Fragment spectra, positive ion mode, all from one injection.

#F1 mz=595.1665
(85.0285, 32) [C4H5O2+];(287.0547, 61) [C15H11O6+];(299.0544, 96) [C16H11O6+];(329.0652, 21) [C17H13O7+];(367.0814, 38) [C20H15O7+];(395.0762, 74);(396.0797, 21);(413.0868, 100) [C21H17O9+ (loss of C6H14O6)];(414.0900, 28);(431.0973, 76) [C21H19O10+ (loss of C6H12O5)]
Composition C27H31O15+; not identified further. Elutes at 164 s.

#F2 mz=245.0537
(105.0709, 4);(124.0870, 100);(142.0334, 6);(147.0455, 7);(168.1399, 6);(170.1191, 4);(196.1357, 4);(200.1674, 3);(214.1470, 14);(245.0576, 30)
Not annotated. Elutes at 167 s.

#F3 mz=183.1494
(83.0493, 10) [C5H7O+ (loss of C5H12N2)];(84.0809, 3);(84.9598, 4);(85.0649, 8) [C5H9O+ (loss of C5H10N2)];(100.0757, 100) [C5H10NO+ (loss of C5H9N)];(101.0790, 7);(113.9638, 4);(156.1384, 72) [C9H18NO+ (loss of HCN)];(157.1420, 9);(183.1493, 10) [C10H19N2O+ (precursor)]
C10H19N2O+; most likely C10H18N2O as [M+H]+. No structure assigned. Elutes at 172 s.

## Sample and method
Source: Zea mays with Bacillus subtilis
Mass spectrometer: Q-Exactive
Preparation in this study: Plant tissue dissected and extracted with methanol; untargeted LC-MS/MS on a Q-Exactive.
Treatment: Bacillus subtilis inoculation
Material: corn plant tissue
Extract: methanol
Data set: Corn-Bacillus Interaction V
